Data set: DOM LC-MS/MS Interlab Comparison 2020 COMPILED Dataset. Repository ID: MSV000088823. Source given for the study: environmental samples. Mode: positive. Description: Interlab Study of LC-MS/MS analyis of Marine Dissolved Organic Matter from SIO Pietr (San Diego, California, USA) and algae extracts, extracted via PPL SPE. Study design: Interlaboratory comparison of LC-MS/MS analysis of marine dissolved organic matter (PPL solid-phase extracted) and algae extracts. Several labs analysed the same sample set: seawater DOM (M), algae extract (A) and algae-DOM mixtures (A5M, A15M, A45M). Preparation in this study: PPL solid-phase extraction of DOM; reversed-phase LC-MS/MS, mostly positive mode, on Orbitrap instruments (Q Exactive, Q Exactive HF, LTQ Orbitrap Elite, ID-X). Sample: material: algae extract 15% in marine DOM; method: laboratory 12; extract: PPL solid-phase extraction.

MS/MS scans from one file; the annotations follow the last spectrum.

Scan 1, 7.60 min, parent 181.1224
93.0705 34 C7H9+ loss of C4H8O2
95.0497 37 C6H7O+ loss of C5H10O
97.0653 20 C6H9O+ loss of C5H8O
105.0703 27 C8H9+ loss of C3H8O2
107.0496 24 C7H7O+ loss of C4H10O
107.0860 27 C8H11+ loss of C3H6O2
119.0858 22 C9H11+ loss of C2H6O2
121.0651 37 C8H9O+ loss of C3H8O
121.1014 100
123.0807 80
135.1169 21 C10H15+ loss of CH2O2
145.1011 23 C11H13+ loss of 2 H2O
163.1117 58 C11H15O+ loss of H2O
181.1222 50 C11H17O2+ (precursor)
Scan 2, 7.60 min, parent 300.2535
95.0861 17 C7H11+
97.1017 10 C7H13+
100.1126 57 C6H14N+
109.1017 6 C8H13+ loss of C9H21NO3
114.1281 55 C7H16N+ loss of C10H18O3
123.0809 6
140.1070 34 C8H14NO+ loss of C9H20O2
154.1225 14 C9H16NO+ loss of C8H18O2
172.1331 100 C9H18NO2+ loss of C8H16O
173.1366 7
185.0809 5
186.1489 40 C10H20NO2+ loss of C7H14O
241.1233 7
300.2538 7 C17H34NO3+ (precursor)
Scan 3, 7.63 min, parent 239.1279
85.0291 97 C4H5O2+ loss of C9H14O2
95.0861 53 C7H11+ loss of C6H8O4
97.0653 45 C6H9O+ loss of C7H10O3
107.0860 48 C8H11+ loss of C5H8O4
111.0444 88 C6H7O2+ loss of C7H12O2
123.0807 39
125.0963 100 C8H13O+ loss of C5H6O3
137.0961 81 C9H13O+ loss of C4H6O3
139.0753 35 C8H11O2+ loss of C5H8O2
161.0961 50 C11H13O+ loss of C2H6O3
179.1065 99 C11H15O2+ loss of C2H4O2
207.1014 39 C12H15O3+ loss of CH4O
221.1168 60
239.1274 59 C13H19O4+ (precursor)
Scan 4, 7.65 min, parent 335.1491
159.1169 33 C12H15+ loss of C6H8O6
173.0963 39 C12H13O+ loss of C6H10O5
187.1116 36 C13H15O+ loss of C5H8O5
215.1066 57 C14H15O2+ loss of C4H8O4
229.1223 51 C15H17O2+ loss of C3H6O4
243.1372 36
257.1170 46 C16H17O3+ loss of C2H6O3
275.1286 40 C16H19O4+ loss of C2H4O2
289.1440 36 C17H21O4+ loss of CH2O2
289.1798 32
303.1253 37
317.1384 38 C18H21O5+ loss of H2O
317.1744 43
335.1487 100 C18H23O6+ (precursor)
Scan 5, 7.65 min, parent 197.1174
91.0548 28 C7H7+ loss of C4H10O3
93.0704 19 C7H9+ loss of C4H8O3
95.0861 24 C7H11+ loss of C4H6O3
109.0652 19 C7H9O+ loss of C4H8O2
109.1016 23 C8H13+ loss of C3H4O3
119.0858 100 C9H11+ loss of C2H6O3
123.0443 20 C7H7O2+ loss of C4H10O
123.0806 36
137.0598 26 C8H9O2+ loss of C3H8O
137.0961 91 C9H13O+ loss of C2H4O2
147.0804 20 C10H11O+ loss of CH6O2
165.0910 33 C10H13O2+ loss of CH4O
179.1066 27 C11H15O2+ loss of H2O
197.1165 34 C11H17O3+ (precursor)

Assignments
1 (181.1224): Ion formula C11H17O2+; adduct and structure open.
2 (300.2535): Ion formula probably C17H34NO3+. Confidence 0.82.
3 (239.1279): Ion C13H19O4+, likely [M+H]+ of C13H18O4; structure open. Confidence 0.96.
4 (335.1491): Ion formula C18H23O6+; adduct and structure open.
5 (197.1174): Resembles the [M+H]+ spectrum of Methyl jasmonate (CCC=CCC1C(=O)CCC1CC(=O)OC, m/z 225.1485); the precursor differs by -C2H4. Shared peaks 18, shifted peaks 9. Formula C11H16O3, [M+H]+. The link is tentative.
